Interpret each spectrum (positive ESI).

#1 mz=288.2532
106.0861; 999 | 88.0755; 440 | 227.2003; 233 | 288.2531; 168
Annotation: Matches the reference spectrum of Lauryl diethanolamide. Formula C16H33NO3, ion [M+H]+, structure CCCCCCCCCCCC(=O)N(CCO)CCO. The spectrum does not place double bonds or branches. It comes off at 24.2 min. CE 30.
Peak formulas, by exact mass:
  88.0755 C4H10NO+
  106.0861 C4H12NO2+
  227.2003 C14H27O2+
  288.2531 C16H34NO3+ (precursor)

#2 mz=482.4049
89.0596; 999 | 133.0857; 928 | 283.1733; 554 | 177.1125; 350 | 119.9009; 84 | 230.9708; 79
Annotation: C25H56NO7+; most likely C25H52O7 as [M+NH4]+. No structure assigned. Class: Organooxygen compounds. Estimated probability 0.93. It comes off at 24.2 min. CE 30.
Ranked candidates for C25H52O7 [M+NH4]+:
  CCCCCCCCCCCCCOCCOCCOCCOCCOCCOCCO: 0.28
  CCCCCCCCCCCC(C)OCCOCCOCCOCCOCCOCCO (in silico): 0.06
  not listed: 0.66

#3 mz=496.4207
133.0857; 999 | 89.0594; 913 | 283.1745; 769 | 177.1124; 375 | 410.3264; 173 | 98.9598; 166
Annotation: C26H58NO7+; most likely C26H54O7 as [M+NH4]+. No structure assigned. Class: Organooxygen compounds. Estimated probability 0.90. It comes off at 24.2 min. CE 30.
Peak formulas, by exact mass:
  283.1745 C12H27O7+
Ranked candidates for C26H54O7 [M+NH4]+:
  3,6,9,12,15,18-Hexaoxadotriacontan-1-ol, CCCCCCCCCCCCCCOCCOCCOCCOCCOCCOCCO: 0.30
  CCCCCCCCCCCCC(C)OCCOCCOCCOCCOCCOCCO (in silico): 0.07
  not listed: 0.63

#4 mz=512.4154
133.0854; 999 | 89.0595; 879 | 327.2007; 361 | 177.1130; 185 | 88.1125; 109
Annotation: C26H58NO8+; most likely C26H54O8 as [M+NH4]+. No structure assigned. Class: Organooxygen compounds. Estimated probability 0.96. It comes off at 24.2 min. CE 30.
Peak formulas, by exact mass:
  89.0595 C4H9O2+
  133.0854 C6H13O3+
  327.2007 C14H31O8+
Ranked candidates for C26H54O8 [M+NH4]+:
  Dodecylheptaglycol, CCCCCCCCCCCCOCCOCCOCCOCCOCCOCCOCCO: 0.30
  CCCCCCCCCCC(C)OCCOCCOCCOCCOCCOCCOCCO (in silico): 0.05
  not listed: 0.65

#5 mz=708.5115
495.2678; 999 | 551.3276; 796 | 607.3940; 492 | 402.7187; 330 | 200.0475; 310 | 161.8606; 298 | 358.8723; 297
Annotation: Not annotated. It comes off at 24.3 min. CE 30.

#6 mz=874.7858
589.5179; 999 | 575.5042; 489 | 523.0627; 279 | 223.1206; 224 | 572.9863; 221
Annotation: Level 3: TG 52:3 | C55H100O6 | [M+NH4]+. It comes off at 24.3 min. CE 30.
Peak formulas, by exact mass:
  223.1206 C12H17NO3+•
  589.5179 C38H69O4+

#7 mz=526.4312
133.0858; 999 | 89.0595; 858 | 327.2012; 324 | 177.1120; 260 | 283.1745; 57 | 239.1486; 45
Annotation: C27H60NO8+; most likely C27H56O8 as [M+NH4]+. No structure assigned. Class: Organooxygen compounds. Estimated probability 0.99. It comes off at 24.3 min. CE 30.
Peak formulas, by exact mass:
  239.1486 C10H23O6+
  283.1745 C12H27O7+
  327.2012 C14H31O8+
Ranked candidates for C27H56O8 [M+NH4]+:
  CCCCCCCCCCCCCOCCOCCOCCOCCOCCOCCOCCO: 0.19
  CCCCCCCCCCCC(C)OCCOCCOCCOCCOCCOCCOCCO (in silico): 0.10
  not listed: 0.71

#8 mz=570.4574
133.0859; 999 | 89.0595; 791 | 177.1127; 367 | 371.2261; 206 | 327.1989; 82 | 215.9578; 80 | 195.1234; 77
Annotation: C29H64NO9+; most likely C29H60O9 as [M+NH4]+. No structure assigned. Class: Organooxygen compounds. Estimated probability 0.95. It comes off at 24.3 min. CE 30.
Peak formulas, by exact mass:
  89.0595 C4H9O2+
  133.0859 C6H13O3+
  177.1127 C8H17O4+
  371.2261 C16H35O9+
Ranked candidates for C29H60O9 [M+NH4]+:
  CCCCCCCCCCCC(C)OCCOCCOCCOCCOCCOCCOCCOCCO: 0.26
  CCCCCCCCCCCCCOCCOCCOCCOCCOCCOCCOCCOCCO: 0.14
  CCCCCCCCCCC(CC)OCCOCCOCCOCCOCCOCCOCCOCCO (in silico): 0.04
  CCCCCCC(CCCCCC)OCCOCCOCCOCCOCCOCCOCCOCCO (in silico): 0.03
  not listed: 0.53

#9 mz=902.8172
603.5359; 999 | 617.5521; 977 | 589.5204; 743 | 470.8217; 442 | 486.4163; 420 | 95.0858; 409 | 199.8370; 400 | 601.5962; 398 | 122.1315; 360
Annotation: Level 3: TG 54:3 | C57H104O6 | [M+NH4]+. It comes off at 24.3 min. CE 30.
Peak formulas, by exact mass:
  95.0858 C7H11+

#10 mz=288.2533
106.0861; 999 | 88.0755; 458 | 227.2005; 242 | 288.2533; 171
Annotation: C16H33NO3, seen as [M+H]+. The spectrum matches Lauryl diethanolamide, CCCCCCCCCCCC(=O)N(CCO)CCO (MSI level 2). The spectrum does not place double bonds or branches. (Fatty Acyls). It comes off at 24.3 min. CE 30.
Peak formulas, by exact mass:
  88.0755 C4H10NO+
  106.0861 C4H12NO2+
  227.2005 C14H27O2+
  288.2533 C16H34NO3+ (precursor)

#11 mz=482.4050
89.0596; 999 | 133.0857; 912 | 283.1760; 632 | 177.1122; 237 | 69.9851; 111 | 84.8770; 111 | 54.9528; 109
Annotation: C25H56NO7+; most likely C25H52O7 as [M+NH4]+. No structure assigned. Class: Organooxygen compounds. Estimated probability 0.93. It comes off at 24.3 min. CE 30.
Ranked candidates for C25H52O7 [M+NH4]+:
  CCCCCCCCCCCCCOCCOCCOCCOCCOCCOCCO: 0.28
  CCCCCCCCCCCC(C)OCCOCCOCCOCCOCCOCCO (in silico): 0.06
  not listed: 0.66

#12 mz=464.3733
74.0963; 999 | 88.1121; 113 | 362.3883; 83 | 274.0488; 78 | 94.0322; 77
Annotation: Composition C28H50NO4+; not identified further. Estimated probability 0.95. It comes off at 24.3 min. CE 30.
Peak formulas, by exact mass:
  74.0963 C4H12N+
  88.1121 C5H14N+

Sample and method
Source: Caenorhabditis elegans
MS platform: Thermo Orbitrap ID-X Tribrid
Study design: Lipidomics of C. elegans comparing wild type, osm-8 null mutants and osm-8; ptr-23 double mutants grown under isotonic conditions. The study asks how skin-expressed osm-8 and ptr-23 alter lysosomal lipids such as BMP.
Run details: genotype: wild type; material: whole worms (day 1 adults); method: positive mode lipidomics, C18; medium: NGM plates with OP50, 51 mM NaCl; time: day 1 adult
Project: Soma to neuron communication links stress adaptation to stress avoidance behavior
